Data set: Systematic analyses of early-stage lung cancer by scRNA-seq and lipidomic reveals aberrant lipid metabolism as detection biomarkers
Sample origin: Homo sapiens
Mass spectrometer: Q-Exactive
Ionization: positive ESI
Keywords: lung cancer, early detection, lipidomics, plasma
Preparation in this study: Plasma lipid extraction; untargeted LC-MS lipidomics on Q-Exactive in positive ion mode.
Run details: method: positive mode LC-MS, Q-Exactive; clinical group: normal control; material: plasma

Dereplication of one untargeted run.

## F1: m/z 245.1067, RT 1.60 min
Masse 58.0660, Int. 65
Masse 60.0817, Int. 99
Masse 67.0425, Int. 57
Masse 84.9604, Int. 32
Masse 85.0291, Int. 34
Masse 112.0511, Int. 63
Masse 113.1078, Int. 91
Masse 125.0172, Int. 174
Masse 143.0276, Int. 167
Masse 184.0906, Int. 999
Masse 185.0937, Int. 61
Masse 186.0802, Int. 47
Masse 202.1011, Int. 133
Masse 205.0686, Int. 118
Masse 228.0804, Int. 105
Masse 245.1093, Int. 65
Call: Best ion formula, uncertain: C9H17N4O2S+. Estimated probability 0.76.
Peaks: m/z 58.0660 C3H8N+; m/z 60.0817 C3H10N+; m/z 112.0511 C4H6N3O+; m/z 113.1078 C6H13N2+; m/z 125.0172 C5H5N2S+; m/z 143.0276 C5H7N2OS+; m/z 184.0906 C8H14N3S+ (CH3NO2 lost); m/z 202.1011 C8H16N3OS+ (HNCO lost); m/z 228.0804 C9H14N3O2S+ (NH3 lost); m/z 245.1093 C9H17N4O2S+ precursor

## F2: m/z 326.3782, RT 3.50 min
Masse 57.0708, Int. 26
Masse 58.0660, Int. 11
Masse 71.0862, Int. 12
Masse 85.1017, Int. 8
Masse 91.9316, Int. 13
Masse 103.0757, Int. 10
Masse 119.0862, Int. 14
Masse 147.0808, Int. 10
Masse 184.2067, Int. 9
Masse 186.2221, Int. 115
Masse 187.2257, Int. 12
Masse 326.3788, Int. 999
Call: Didecyl-dimethylammonium, CCCCCCCCCC[N+](C)(C)CCCCCCCCCC or a close isomer (C22H48N, [M]+). Likely class: Organonitrogen compounds. Estimated probability 0.94.
Chance of each structure for C22H48N [M]+: Didecyl-dimethylammonium, CCCCCCCCCC[N+](C)(C)CCCCCCCCCC, p=0.94; other, p=0.06
Peaks: m/z 57.0708 C4H9+; m/z 58.0660 C3H8N+; m/z 71.0862 C5H11+; m/z 85.1017 C6H13+; m/z 184.2067 C12H26N+; m/z 186.2221 C12H28N+; m/z 326.3788 C22H48N+ precursor

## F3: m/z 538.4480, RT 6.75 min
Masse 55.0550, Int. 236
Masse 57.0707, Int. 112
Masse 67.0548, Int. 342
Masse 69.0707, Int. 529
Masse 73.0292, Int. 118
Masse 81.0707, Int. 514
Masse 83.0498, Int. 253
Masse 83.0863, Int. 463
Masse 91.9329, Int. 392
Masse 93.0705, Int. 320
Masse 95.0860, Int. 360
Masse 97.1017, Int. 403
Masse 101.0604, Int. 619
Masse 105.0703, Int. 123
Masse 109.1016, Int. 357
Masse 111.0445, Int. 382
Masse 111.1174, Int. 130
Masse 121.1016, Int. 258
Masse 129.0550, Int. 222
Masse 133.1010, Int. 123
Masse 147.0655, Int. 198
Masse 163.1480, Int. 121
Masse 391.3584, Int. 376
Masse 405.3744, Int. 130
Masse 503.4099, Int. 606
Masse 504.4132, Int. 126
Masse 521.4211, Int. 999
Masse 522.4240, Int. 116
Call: Best ion formula, uncertain: C32H60NO5+. Estimated probability 0.69.
Peaks: m/z 55.0550 C4H7+; m/z 57.0707 C4H9+; m/z 67.0548 C5H7+; m/z 69.0707 C5H9+; m/z 73.0292 C3H5O2+; m/z 81.0707 C6H9+; m/z 83.0498 C5H7O+; m/z 83.0863 C6H11+; m/z 93.0705 C7H9+; m/z 95.0860 C7H11+; m/z 97.1017 C7H13+; m/z 101.0604 C5H9O2+; m/z 105.0703 C8H9+; m/z 109.1016 C8H13+; m/z 111.0445 C6H7O2+; m/z 111.1174 C8H15+; m/z 121.1016 C9H13+; m/z 129.0550 C6H9O3+; m/z 133.1010 C10H13+; m/z 147.0655 C6H11O4+; m/z 163.1480 C12H19+; m/z 391.3584 C26H47O2+; m/z 405.3744 C27H49O2+; m/z 503.4099 C32H55O4+ (H2O + NH3 lost); m/z 521.4211 C32H57O5+ (NH3 lost)
